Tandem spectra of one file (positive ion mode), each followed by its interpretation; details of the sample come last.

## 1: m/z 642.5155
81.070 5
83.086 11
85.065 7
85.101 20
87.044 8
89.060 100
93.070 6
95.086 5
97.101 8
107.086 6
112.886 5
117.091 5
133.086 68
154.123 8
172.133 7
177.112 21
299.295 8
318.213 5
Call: Likely formula C33H68O10 ([M+NH4]+, ion C33H72NO10+). Class: Organooxygen compounds. tR 699 s.
Structure candidates for C33H68O10 [M+NH4]+, most likely first: 51% CCCCCCCCCCCCCCCOCCOCCOCCOCCOCCOCCOCCOCCOCCO; 49% something else
Peak assignments: 299.295 C19H39O2+; 177.112 C8H17O4+; 172.133 C9H18NO2+; 154.123 C9H16NO+; 133.086 C6H13O3+; 117.091 C6H13O2+; 107.086 C8H11+; 97.101 C7H13+; 95.086 C7H11+; 93.070 C7H9+; 89.060 C4H9O2+; 87.044 C4H7O2+; 85.101 C6H13+; 85.065 C5H9O+; 83.086 C6H11+; 81.070 C6H9+

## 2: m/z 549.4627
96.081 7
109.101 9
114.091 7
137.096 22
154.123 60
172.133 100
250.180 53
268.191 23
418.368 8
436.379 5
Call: Tentative composition C33H61N2O4+. This ion alone may not settle the call. tR 688 s.
Peak assignments: 436.379 C27H50NO3+; 418.368 C27H48NO2+; 268.191 C15H26NO3+; 250.180 C15H24NO2+; 172.133 C9H18NO2+; 154.123 C9H16NO+; 137.096 C9H13O+; 114.091 C6H12NO+; 109.101 C8H13+; 96.081 C6H10N+

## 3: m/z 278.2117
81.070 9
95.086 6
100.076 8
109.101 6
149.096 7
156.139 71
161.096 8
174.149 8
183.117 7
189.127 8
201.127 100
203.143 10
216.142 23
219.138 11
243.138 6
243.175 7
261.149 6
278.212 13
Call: The ion is C17H28NO2+. tR 577 s.
Peak assignments: 278.212 C17H28NO2+ (precursor); 243.175 C17H23O+; 219.138 C14H19O2+; 203.143 C14H19O+; 201.127 C14H17O+; 189.127 C13H17O+; 183.117 C14H15+; 174.149 C9H20NO2+; 161.096 C11H13O+; 156.139 C9H18NO+; 149.096 C10H13O+; 109.101 C8H13+; 95.086 C7H11+; 81.070 C6H9+

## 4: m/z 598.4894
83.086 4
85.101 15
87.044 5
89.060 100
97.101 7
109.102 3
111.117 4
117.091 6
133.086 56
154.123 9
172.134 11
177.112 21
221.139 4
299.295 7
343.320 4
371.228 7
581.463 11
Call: The ion is C31H68NO9+. tR 700 s.
Peak assignments: 581.463 C31H65O9+; 371.228 C16H35O9+; 299.295 C19H39O2+; 172.134 C9H18NO2+; 154.123 C9H16NO+; 117.091 C6H13O2+; 97.101 C7H13+; 87.044 C4H7O2+; 85.101 C6H13+; 83.086 C6H11+

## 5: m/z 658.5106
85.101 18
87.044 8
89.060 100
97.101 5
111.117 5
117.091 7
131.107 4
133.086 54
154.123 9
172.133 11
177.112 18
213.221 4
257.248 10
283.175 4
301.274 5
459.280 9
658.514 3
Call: The ion is C33H72NO11+. Class: Organooxygen compounds. tR 663 s.
Peak assignments: 658.514 C33H72NO11+ (precursor); 459.280 C20H43O11+; 301.274 C18H37O3+; 283.175 C12H27O7+; 257.248 C16H33O2+; 213.221 C14H29O+; 177.112 C8H17O4+; 172.133 C9H18NO2+; 154.123 C9H16NO+; 133.086 C6H13O3+; 131.107 C7H15O2+; 117.091 C6H13O2+; 111.117 C8H15+; 97.101 C7H13+; 89.060 C4H9O2+; 87.044 C4H7O2+; 85.101 C6H13+

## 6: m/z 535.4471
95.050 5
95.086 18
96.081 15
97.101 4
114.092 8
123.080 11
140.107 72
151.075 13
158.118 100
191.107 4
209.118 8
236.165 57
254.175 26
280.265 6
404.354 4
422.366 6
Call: The ion is C32H59N2O4+. tR 684 s.
Peak assignments: 254.175 C14H24NO3+; 236.165 C14H22NO2+; 209.118 C12H17O3+; 191.107 C12H15O2+; 158.118 C8H16NO2+; 151.075 C9H11O2+; 140.107 C8H14NO+; 114.092 C6H12NO+; 96.081 C6H10N+; 95.086 C7H11+; 95.050 C6H7O+

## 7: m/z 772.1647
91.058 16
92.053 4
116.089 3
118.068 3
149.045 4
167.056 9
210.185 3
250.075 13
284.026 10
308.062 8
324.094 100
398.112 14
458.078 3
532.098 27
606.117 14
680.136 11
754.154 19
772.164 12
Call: No confident match or formula. tR 642 s.

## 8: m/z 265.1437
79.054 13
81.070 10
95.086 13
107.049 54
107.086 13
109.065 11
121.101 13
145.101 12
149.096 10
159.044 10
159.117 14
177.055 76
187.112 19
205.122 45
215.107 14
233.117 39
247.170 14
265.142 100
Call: Unknown. tR 595 s.

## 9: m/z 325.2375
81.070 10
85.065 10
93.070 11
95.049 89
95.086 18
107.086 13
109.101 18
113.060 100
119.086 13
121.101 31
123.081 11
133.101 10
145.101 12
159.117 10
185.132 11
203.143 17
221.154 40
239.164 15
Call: Likely formula C19H32O4 ([M+H]+, ion C19H33O4+). tR 594 s.
Peak assignments: 239.164 C14H23O3+; 221.154 C14H21O2+; 159.117 C12H15+; 145.101 C11H13+; 133.101 C10H13+; 119.086 C9H11+; 113.060 C6H9O2+; 109.101 C8H13+; 107.086 C8H11+; 95.086 C7H11+; 95.049 C6H7O+; 93.070 C7H9+; 85.065 C5H9O+; 81.070 C6H9+

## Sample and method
Source given for the study: environmental samples
Instrument: Q Exactive
Study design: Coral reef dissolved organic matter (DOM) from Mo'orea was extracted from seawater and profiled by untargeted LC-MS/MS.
Material: seawater DOM (PPL extract)
Setting: coral reef, Mo'orea
Method: Q Exactive LC-MS/MS, PPL extract
Project: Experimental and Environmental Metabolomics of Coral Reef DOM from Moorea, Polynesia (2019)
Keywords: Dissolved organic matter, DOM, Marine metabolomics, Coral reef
